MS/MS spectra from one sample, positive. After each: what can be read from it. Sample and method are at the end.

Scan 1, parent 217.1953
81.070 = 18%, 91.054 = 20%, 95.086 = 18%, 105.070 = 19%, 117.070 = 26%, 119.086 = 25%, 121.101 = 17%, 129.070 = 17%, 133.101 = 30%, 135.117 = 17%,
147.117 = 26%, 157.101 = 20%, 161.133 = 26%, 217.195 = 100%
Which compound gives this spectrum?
Ion formula C16H25+; adduct and structure open. Confidence 1.00. It comes off at 6.5 min.
Peak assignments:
  217.195: C16H25+ precursor
  161.133: C12H17+ loss of C4H8
  147.117: C11H15+ loss of C5H10
  135.117: C10H15+ loss of C6H10
  133.101: C10H13+ loss of C6H12
  119.086: C9H11+ loss of C7H14
  117.070: C9H9+
  105.070: C8H9+
  95.086: C7H11+
  91.054: C7H7+
  81.070: C6H9+

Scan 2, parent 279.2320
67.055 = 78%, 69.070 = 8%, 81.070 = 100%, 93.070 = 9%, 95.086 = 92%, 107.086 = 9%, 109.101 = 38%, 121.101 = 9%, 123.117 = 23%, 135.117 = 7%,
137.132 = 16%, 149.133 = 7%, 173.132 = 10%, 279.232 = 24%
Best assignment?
Ion formula C18H31O2+; adduct and structure open. Class: Fatty Acyls. Confidence 1.00. It comes off at 6.3 min.
Peak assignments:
  279.232: C18H31O2+ precursor
  149.133: C11H17+
  137.132: C10H17+
  135.117: C10H15+
  123.117: C9H15+
  109.101: C8H13+
  107.086: C8H11+
  95.086: C7H11+
  93.070: C7H9+
  81.070: C6H9+
  69.070: C5H9+
  67.055: C5H7+

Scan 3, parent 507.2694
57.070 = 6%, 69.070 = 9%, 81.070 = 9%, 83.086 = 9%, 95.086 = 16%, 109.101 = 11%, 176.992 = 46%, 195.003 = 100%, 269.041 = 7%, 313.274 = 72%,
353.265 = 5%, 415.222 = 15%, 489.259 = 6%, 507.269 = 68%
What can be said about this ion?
Lipid LPG 16:0 (C22H45O9P, [M+Na]+); chains and positions are not fixed. Confidence 0.92. It comes off at 6.0 min.
Peak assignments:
  507.269: C22H45NaO9P+ precursor
  489.259: C22H43NaO8P+ loss of H2O
  415.222: C19H37NaO6P+ loss of C3H8O3
  313.274: C19H37O3+
  195.003: C3H9NaO6P+
  176.992: C3H7NaO5P+
  109.101: C8H13+
  95.086: C7H11+
  83.086: C6H11+
  81.070: C6H9+
  69.070: C5H9+
  57.070: C4H9+

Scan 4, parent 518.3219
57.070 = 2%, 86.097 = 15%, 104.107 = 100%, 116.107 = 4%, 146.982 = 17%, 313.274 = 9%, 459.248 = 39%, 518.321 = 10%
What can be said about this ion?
LPC 16:0, C24H50NO7P, [M+Na]+ (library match). (lysophosphatidylcholine). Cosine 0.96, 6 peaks. It comes off at 6.3 min.
Peak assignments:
  518.321: C24H50NNaO7P+ precursor
  459.248: C21H41NaO7P+ loss of C3H9N
  313.274: C19H37O3+
  146.982: C2H5NaO4P+
  104.107: C5H14NO+
  86.097: C5H12N+

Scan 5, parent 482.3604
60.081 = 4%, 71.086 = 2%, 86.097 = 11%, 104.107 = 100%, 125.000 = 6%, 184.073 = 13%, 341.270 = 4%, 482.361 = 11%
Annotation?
LPC O-16:0, C24H52NO6P, [M+H]+ (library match). Branching and the place of the chain on the backbone are not determined. Compound class: ether lysophosphatidylcholine. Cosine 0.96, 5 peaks. It comes off at 6.5 min.
Peak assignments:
  482.361: C24H53NO6P+ precursor
  184.073: C5H15NO4P+
  125.000: C2H6O4P+
  104.107: C5H14NO+
  86.097: C5H12N+
  71.086: C5H11+
  60.081: C3H10N+

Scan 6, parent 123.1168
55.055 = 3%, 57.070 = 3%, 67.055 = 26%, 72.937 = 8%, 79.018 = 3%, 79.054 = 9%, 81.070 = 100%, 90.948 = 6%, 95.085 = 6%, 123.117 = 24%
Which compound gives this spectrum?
Ion formula C9H15+; adduct and structure open. Confidence 1.00. It comes off at 6.7 min.
Peak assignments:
  123.117: C9H15+ precursor
  95.085: C7H11+ loss of C2H4
  81.070: C6H9+ loss of C3H6
  79.054: C6H7+ loss of C3H8
  67.055: C5H7+ loss of C4H8

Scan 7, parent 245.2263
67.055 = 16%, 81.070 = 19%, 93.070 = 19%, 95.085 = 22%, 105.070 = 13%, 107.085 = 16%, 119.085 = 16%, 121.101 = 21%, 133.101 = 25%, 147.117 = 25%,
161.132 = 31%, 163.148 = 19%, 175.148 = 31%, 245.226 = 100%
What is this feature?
Ion formula C18H29+; adduct and structure open. Confidence 1.00. It comes off at 5.5 min.
Peak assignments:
  245.226: C18H29+ precursor
  175.148: C13H19+ loss of C5H10
  163.148: C12H19+ loss of C6H10
  161.132: C12H17+ loss of C6H12
  147.117: C11H15+ loss of C7H14
  133.101: C10H13+
  119.085: C9H11+
  107.085: C8H11+
  105.070: C8H9+
  95.085: C7H11+
  93.070: C7H9+
  81.070: C6H9+
  67.055: C5H7+

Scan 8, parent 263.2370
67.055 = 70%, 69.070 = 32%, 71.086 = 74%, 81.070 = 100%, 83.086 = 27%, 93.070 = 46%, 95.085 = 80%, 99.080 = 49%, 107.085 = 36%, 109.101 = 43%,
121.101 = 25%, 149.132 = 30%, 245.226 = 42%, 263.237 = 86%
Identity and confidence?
Ion formula C18H31O+; adduct and structure open. Class: Fatty Acyls. Confidence 1.00. It comes off at 6.4 min.
Peak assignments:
  263.237: C18H31O+ precursor
  245.226: C18H29+ loss of H2O
  149.132: C11H17+
  109.101: C8H13+
  107.085: C8H11+
  99.080: C6H11O+
  95.085: C7H11+
  93.070: C7H9+
  83.086: C6H11+
  81.070: C6H9+
  71.086: C5H11+
  69.070: C5H9+
  67.055: C5H7+

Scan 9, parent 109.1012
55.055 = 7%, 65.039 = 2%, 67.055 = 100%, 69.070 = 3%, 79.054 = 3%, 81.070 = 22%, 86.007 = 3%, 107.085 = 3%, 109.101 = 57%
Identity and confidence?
Ion formula C8H13+; adduct and structure open. Possibly formed in the source. Confidence 1.00. It comes off at 6.7 min.
Peak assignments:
  109.101: C8H13+ precursor
  81.070: C6H9+ loss of C2H4
  67.055: C5H7+ loss of C3H6
  55.055: C4H7+ loss of C4H6

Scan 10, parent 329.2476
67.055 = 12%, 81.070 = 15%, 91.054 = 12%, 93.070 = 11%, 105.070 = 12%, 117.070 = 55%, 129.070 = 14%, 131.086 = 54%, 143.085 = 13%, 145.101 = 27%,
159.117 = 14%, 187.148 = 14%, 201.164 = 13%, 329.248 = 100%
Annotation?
Ion formula C22H33O2+; adduct and structure open. Confidence 1.00. It comes off at 5.8 min.
Peak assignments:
  329.248: C22H33O2+ precursor
  201.164: C15H21+
  187.148: C14H19+
  159.117: C12H15+
  145.101: C11H13+
  143.085: C11H11+
  131.086: C10H11+
  129.070: C10H9+
  117.070: C9H9+
  105.070: C8H9+
  93.070: C7H9+
  91.054: C7H7+
  81.070: C6H9+
  67.055: C5H7+

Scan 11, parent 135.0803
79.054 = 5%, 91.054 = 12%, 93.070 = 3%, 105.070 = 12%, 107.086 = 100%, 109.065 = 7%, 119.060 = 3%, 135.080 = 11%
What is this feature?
C9H11O+; most likely C9H10O as [M+H]+. No structure assigned. Class: Benzene and substituted derivatives. Confidence 0.88. It comes off at 5.6 min.
Structure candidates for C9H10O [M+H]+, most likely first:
  3,4-Dimethylbenzaldehyde, Cc1ccc(C=O)cc1C: 0.15
  2,4-Dimethylbenzaldehyde, Cc1ccc(C=O)c(C)c1: 0.07
  3,5-Dimethylbenzaldehyde, Cc1cc(C)cc(C=O)c1: 0.04
  not listed: 0.74
Peak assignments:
  135.080: C9H11O+ precursor
  109.065: C7H9O+ loss of C2H2
  107.086: C8H11+ loss of CO
  105.070: C8H9+ loss of CH2O
  91.054: C7H7+ loss of C2H4O
  79.054: C6H7+ loss of C3H4O

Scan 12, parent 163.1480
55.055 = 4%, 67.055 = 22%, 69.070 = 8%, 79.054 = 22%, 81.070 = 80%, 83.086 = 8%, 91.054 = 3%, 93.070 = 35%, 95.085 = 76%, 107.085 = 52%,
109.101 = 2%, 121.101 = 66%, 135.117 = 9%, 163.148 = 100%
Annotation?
Ion formula C12H19+; adduct and structure open. Confidence 0.99. It comes off at 5.5 min.
Peak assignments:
  163.148: C12H19+ precursor
  135.117: C10H15+ loss of C2H4
  107.085: C8H11+ loss of C4H8
  95.085: C7H11+ loss of C5H8
  93.070: C7H9+ loss of C5H10
  83.086: C6H11+ loss of C6H8
  81.070: C6H9+ loss of C6H10
  79.054: C6H7+ loss of C6H12
  69.070: C5H9+ loss of C7H10
  67.055: C5H7+ loss of C7H12
  55.055: C4H7+

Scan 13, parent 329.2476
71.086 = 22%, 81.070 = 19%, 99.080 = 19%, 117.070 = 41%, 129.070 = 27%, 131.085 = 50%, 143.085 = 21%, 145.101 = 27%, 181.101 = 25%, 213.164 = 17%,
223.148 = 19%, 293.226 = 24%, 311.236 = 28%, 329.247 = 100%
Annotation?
Ion formula C22H33O2+; adduct and structure open. Confidence 1.00. It comes off at 5.2 min.
Peak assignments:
  329.247: C22H33O2+ precursor
  311.236: C22H31O+ loss of H2O
  293.226: C22H29+ loss of 2 H2O
  213.164: C16H21+
  145.101: C11H13+
  143.085: C11H11+
  131.085: C10H11+
  129.070: C10H9+
  117.070: C9H9+
  99.080: C6H11O+
  81.070: C6H9+
  71.086: C5H11+

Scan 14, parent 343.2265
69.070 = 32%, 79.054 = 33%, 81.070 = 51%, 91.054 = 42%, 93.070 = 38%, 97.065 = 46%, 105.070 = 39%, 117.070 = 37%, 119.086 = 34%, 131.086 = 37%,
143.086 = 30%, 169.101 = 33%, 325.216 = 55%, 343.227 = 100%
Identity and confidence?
Ion formula C22H31O3+; adduct and structure open. Confidence 1.00. It comes off at 6.0 min.
Peak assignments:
  343.227: C22H31O3+ precursor
  325.216: C22H29O2+ loss of H2O
  169.101: C13H13+
  143.086: C11H11+
  131.086: C10H11+
  119.086: C9H11+
  117.070: C9H9+
  105.070: C8H9+
  97.065: C6H9O+
  93.070: C7H9+
  91.054: C7H7+
  81.070: C6H9+
  79.054: C6H7+
  69.070: C5H9+

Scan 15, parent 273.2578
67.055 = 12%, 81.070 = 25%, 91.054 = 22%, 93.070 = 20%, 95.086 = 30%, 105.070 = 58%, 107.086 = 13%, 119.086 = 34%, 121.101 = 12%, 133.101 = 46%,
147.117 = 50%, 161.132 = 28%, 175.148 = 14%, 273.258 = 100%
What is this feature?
Ion formula C20H33+; adduct and structure open. Confidence 1.00. It comes off at 6.3 min.
Peak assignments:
  273.258: C20H33+ precursor
  175.148: C13H19+ loss of C7H14
  161.132: C12H17+
  147.117: C11H15+
  133.101: C10H13+
  119.086: C9H11+
  107.086: C8H11+
  105.070: C8H9+
  95.086: C7H11+
  93.070: C7H9+
  91.054: C7H7+
  81.070: C6H9+
  67.055: C5H7+

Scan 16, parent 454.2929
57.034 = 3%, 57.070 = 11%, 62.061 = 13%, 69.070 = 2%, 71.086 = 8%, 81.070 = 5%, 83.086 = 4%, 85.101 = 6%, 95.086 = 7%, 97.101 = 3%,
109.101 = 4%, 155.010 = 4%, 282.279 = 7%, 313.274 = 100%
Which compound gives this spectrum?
Level 3: LPE 16:0 | C21H44NO7P | [M+H]+. It comes off at 6.1 min.
Peak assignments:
  313.274: C19H37O3+
  282.279: C18H36NO+
  109.101: C8H13+
  95.086: C7H11+
  85.101: C6H13+
  81.070: C6H9+
  71.086: C5H11+
  62.061: C2H8NO+
  57.070: C4H9+

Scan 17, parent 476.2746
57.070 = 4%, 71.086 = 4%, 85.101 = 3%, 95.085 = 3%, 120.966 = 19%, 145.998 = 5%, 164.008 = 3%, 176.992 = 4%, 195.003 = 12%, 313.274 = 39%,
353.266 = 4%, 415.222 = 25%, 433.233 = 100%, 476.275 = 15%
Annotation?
[M+Na]+ of LPE 16:0, C21H44NO7P; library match, given at the level the spectrum supports. Branching and the place of the chain on the backbone are not determined. Belongs to lysophosphatidylethanolamine. It comes off at 6.2 min.
Peak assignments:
  476.275: C21H44NNaO7P+ precursor
  433.233: C19H39NaO7P+ loss of C2H5N
  415.222: C19H37NaO6P+ loss of C2H7NO
  353.266: C19H38NaO4+
  313.274: C19H37O3+
  195.003: C3H9NaO6P+
  176.992: C3H7NaO5P+
  164.008: C2H8NNaO4P+
  145.998: C2H6NNaO3P+
  95.085: C7H11+
  85.101: C6H13+
  71.086: C5H11+
  57.070: C4H9+

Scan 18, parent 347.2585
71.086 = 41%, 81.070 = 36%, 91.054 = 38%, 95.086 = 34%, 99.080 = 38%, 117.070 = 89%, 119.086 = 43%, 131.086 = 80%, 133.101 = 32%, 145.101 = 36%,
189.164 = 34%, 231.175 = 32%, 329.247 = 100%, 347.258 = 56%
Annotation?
Ion formula C22H35O3+; adduct and structure open. Confidence 1.00. It comes off at 5.8 min.
Peak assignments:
  347.258: C22H35O3+ precursor
  329.247: C22H33O2+ loss of H2O
  231.175: C16H23O+
  189.164: C14H21+
  145.101: C11H13+
  133.101: C10H13+
  131.086: C10H11+
  119.086: C9H11+
  117.070: C9H9+
  99.080: C6H11O+
  95.086: C7H11+
  91.054: C7H7+
  81.070: C6H9+
  71.086: C5H11+

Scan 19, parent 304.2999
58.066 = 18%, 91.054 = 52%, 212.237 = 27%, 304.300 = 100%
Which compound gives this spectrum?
Benzododecinium, CCCCCCCCCCCC[N+](C)(C)Cc1ccccc1 or a close isomer (C21H38N, [M]+). Class: Benzene and substituted derivatives. Confidence 0.97. It comes off at 6.3 min.
Structure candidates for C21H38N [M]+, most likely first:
  Benzododecinium, CCCCCCCCCCCC[N+](C)(C)Cc1ccccc1: 0.97
  not listed: 0.03
Peak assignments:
  304.300: C21H38N+ precursor
  212.237: C14H30N+ loss of C7H8
  91.054: C7H7+
  58.066: C3H8N+

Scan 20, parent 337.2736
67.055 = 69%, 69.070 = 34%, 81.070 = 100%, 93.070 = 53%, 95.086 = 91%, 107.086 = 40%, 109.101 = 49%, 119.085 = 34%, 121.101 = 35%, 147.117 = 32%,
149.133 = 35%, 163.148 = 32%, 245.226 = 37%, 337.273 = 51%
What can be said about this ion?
Ion formula C21H37O3+; adduct and structure open. Confidence 1.00. It comes off at 5.4 min.
Peak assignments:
  337.273: C21H37O3+ precursor
  245.226: C18H29+ loss of C3H8O3
  163.148: C12H19+
  149.133: C11H17+
  147.117: C11H15+
  119.085: C9H11+
  109.101: C8H13+
  107.086: C8H11+
  95.086: C7H11+
  93.070: C7H9+
  81.070: C6H9+
  69.070: C5H9+
  67.055: C5H7+

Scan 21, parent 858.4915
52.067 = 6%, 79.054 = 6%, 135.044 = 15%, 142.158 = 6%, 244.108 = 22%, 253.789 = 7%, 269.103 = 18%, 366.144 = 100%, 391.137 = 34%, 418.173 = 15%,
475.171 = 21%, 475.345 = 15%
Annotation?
Unassigned. It comes off at 5.8 min.

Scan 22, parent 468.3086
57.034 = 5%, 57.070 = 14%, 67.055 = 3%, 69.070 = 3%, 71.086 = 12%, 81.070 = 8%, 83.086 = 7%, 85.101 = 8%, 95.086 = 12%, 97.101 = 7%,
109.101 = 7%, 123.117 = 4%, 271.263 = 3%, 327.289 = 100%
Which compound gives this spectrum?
LPE 17:0, C22H46NO7P, [M+H]+; lysophosphatidylethanolamine by its class-specific fragments. The spectrum gives chain length, not branching or attachment site. It comes off at 6.4 min.
Peak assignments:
  327.289: C20H39O3+
  109.101: C8H13+
  97.101: C7H13+
  95.086: C7H11+
  85.101: C6H13+
  83.086: C6H11+
  81.070: C6H9+
  71.086: C5H11+
  57.070: C4H9+
  57.034: C3H5O+

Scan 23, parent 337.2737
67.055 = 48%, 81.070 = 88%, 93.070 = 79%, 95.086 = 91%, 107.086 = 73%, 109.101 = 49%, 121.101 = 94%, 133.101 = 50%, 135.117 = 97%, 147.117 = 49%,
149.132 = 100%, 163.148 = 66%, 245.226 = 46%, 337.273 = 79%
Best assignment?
Ion formula C21H37O3+; adduct and structure open. Confidence 1.00. It comes off at 5.9 min.
Peak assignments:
  337.273: C21H37O3+ precursor
  245.226: C18H29+ loss of C3H8O3
  163.148: C12H19+
  149.132: C11H17+
  147.117: C11H15+
  135.117: C10H15+
  133.101: C10H13+
  109.101: C8H13+
  107.086: C8H11+
  95.086: C7H11+
  93.070: C7H9+
  81.070: C6H9+
  67.055: C5H7+

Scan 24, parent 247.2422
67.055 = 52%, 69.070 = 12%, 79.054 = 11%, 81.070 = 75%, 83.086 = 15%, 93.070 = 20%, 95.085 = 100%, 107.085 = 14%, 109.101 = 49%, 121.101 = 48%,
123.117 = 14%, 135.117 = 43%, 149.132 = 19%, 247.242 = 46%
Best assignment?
Ion formula C18H31+; adduct and structure open. Confidence 0.99. It comes off at 6.1 min.
Peak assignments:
  247.242: C18H31+ precursor
  149.132: C11H17+ loss of C7H14
  135.117: C10H15+
  123.117: C9H15+
  109.101: C8H13+
  107.085: C8H11+
  95.085: C7H11+
  93.070: C7H9+
  83.086: C6H11+
  81.070: C6H9+
  79.054: C6H7+
  69.070: C5H9+
  67.055: C5H7+

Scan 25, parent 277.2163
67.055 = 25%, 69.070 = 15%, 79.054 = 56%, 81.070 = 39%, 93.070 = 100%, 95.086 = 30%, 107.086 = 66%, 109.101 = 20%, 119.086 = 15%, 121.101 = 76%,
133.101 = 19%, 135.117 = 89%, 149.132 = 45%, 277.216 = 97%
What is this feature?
Ion formula C18H29O2+; adduct and structure open. Confidence 1.00. It comes off at 6.1 min.
Peak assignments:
  277.216: C18H29O2+ precursor
  149.132: C11H17+
  135.117: C10H15+
  133.101: C10H13+
  119.086: C9H11+
  109.101: C8H13+
  107.086: C8H11+
  95.086: C7H11+
  93.070: C7H9+
  81.070: C6H9+
  79.054: C6H7+
  69.070: C5H9+
  67.055: C5H7+

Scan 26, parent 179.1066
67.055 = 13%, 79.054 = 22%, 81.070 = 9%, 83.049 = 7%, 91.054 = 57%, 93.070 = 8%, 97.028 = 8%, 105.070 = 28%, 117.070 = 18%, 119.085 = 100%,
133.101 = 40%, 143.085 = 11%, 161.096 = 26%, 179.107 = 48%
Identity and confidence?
C11H15O2+; most likely C11H14O2 as [M+H]+. No structure assigned. Confidence 0.75. It comes off at 5.6 min.
Peak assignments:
  179.107: C11H15O2+ precursor
  161.096: C11H13O+ loss of H2O
  143.085: C11H11+ loss of 2 H2O
  133.101: C10H13+ loss of CH2O2
  119.085: C9H11+ loss of C2H4O2
  117.070: C9H9+ loss of C2H6O2
  105.070: C8H9+ loss of C3H6O2
  97.028: C5H5O2+ loss of C6H10
  93.070: C7H9+ loss of C4H6O2
  91.054: C7H7+ loss of C4H8O2
  83.049: C5H7O+ loss of C6H8O
  81.070: C6H9+ loss of C5H6O2
  79.054: C6H7+
  67.055: C5H7+

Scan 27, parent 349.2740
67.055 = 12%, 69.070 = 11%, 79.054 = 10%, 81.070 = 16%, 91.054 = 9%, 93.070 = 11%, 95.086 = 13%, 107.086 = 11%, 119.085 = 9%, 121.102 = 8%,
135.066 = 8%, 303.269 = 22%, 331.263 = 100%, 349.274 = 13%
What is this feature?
Ion formula C22H37O3+; adduct and structure open. Confidence 1.00. It comes off at 6.0 min.
Structure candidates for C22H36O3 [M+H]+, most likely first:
  CC=Cc1oc(CCCCCCCCCCCCC(=O)O)c(C)c1C (in silico): 0.06
  CCCC=Cc1oc(CCCCCCCCCCC(=O)O)c(C)c1C: 0.06
  not listed: 0.88
Peak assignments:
  349.274: C22H37O3+ precursor
  331.263: C22H35O2+ loss of H2O
  303.269: C21H35O+ loss of CH2O2
  119.085: C9H11+
  107.086: C8H11+
  95.086: C7H11+
  93.070: C7H9+
  91.054: C7H7+
  81.070: C6H9+
  79.054: C6H7+
  69.070: C5H9+
  67.055: C5H7+

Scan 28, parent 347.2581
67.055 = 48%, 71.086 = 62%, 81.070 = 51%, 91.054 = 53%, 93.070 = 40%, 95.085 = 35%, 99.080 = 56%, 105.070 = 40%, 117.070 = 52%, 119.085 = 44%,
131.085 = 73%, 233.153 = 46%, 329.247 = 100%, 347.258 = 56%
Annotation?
Ion formula C22H35O3+; adduct and structure open. Confidence 1.00. It comes off at 5.2 min.
Peak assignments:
  347.258: C22H35O3+ precursor
  329.247: C22H33O2+ loss of H2O
  233.153: C15H21O2+
  131.085: C10H11+
  119.085: C9H11+
  117.070: C9H9+
  105.070: C8H9+
  99.080: C6H11O+
  95.085: C7H11+
  93.070: C7H9+
  91.054: C7H7+
  81.070: C6H9+
  71.086: C5H11+
  67.055: C5H7+

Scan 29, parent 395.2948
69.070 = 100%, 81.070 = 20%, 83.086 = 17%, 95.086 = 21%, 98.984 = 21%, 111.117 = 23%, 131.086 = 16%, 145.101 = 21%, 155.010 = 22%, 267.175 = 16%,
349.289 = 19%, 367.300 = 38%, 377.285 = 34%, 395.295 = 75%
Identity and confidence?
Ion formula C27H39O2+; adduct and structure open. Class: Steroids and steroid derivatives. Confidence 1.00. It comes off at 6.5 min.
Peak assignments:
  395.295: C27H39O2+ precursor
  377.285: C27H37O+ loss of H2O
  367.300: C26H39O+ loss of CO
  349.289: C26H37+ loss of CH2O2
  267.175: C19H23O+
  145.101: C11H13+
  131.086: C10H11+
  111.117: C8H15+
  95.086: C7H11+
  83.086: C6H11+
  81.070: C6H9+
  69.070: C5H9+

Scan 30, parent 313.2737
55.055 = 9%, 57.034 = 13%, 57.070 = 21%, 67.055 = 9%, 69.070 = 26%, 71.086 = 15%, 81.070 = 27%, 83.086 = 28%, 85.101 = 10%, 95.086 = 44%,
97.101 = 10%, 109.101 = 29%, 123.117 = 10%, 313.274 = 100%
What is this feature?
C19H37O3+; most likely C19H36O3 as [M+H]+. No structure assigned. Class: Fatty Acyls. Confidence 0.79. It comes off at 5.9 min.
Peak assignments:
  313.274: C19H37O3+ precursor
  123.117: C9H15+
  109.101: C8H13+
  97.101: C7H13+
  95.086: C7H11+
  85.101: C6H13+
  83.086: C6H11+
  81.070: C6H9+
  71.086: C5H11+
  69.070: C5H9+
  67.055: C5H7+
  57.070: C4H9+
  57.034: C3H5O+
  55.055: C4H7+

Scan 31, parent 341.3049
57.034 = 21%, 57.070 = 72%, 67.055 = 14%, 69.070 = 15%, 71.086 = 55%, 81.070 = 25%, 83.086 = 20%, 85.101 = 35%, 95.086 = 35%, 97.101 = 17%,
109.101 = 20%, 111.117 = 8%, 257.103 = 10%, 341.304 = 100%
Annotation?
Ion formula C21H41O3+; adduct and structure open. Class: Glycerolipids. Possibly formed in the source. Confidence 1.00. It comes off at 6.5 min.
Peak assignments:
  341.304: C21H41O3+ precursor
  111.117: C8H15+
  109.101: C8H13+
  97.101: C7H13+
  95.086: C7H11+
  85.101: C6H13+
  83.086: C6H11+
  81.070: C6H9+
  71.086: C5H11+
  69.070: C5H9+
  67.055: C5H7+
  57.070: C4H9+
  57.034: C3H5O+

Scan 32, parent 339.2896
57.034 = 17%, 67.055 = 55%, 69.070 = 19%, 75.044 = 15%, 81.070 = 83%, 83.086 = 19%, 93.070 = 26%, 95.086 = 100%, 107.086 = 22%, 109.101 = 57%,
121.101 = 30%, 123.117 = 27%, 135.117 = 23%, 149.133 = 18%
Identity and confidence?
C21H39O3+; most likely C21H40O4 as [M+H-H2O]+. No structure assigned. Class: Glycerolipids. Confidence 0.95. It comes off at 6.1 min.
Peak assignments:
  149.133: C11H17+
  135.117: C10H15+
  123.117: C9H15+
  109.101: C8H13+
  107.086: C8H11+
  95.086: C7H11+
  93.070: C7H9+
  83.086: C6H11+
  81.070: C6H9+
  75.044: C3H7O2+
  69.070: C5H9+
  67.055: C5H7+
  57.034: C3H5O+

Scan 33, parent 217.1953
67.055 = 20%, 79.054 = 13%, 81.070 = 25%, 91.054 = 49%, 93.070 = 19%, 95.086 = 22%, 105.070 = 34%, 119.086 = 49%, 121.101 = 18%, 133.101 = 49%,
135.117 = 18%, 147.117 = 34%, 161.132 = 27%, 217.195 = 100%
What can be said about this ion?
Ion formula C16H25+; adduct and structure open. Confidence 0.99. It comes off at 5.7 min.
Peak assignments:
  217.195: C16H25+ precursor
  161.132: C12H17+ loss of C4H8
  147.117: C11H15+ loss of C5H10
  135.117: C10H15+ loss of C6H10
  133.101: C10H13+ loss of C6H12
  119.086: C9H11+ loss of C7H14
  105.070: C8H9+
  95.086: C7H11+
  93.070: C7H9+
  91.054: C7H7+
  81.070: C6H9+
  79.054: C6H7+
  67.055: C5H7+

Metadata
Source given for the study: environmental samples
Instrument: Q Exactive
Preparation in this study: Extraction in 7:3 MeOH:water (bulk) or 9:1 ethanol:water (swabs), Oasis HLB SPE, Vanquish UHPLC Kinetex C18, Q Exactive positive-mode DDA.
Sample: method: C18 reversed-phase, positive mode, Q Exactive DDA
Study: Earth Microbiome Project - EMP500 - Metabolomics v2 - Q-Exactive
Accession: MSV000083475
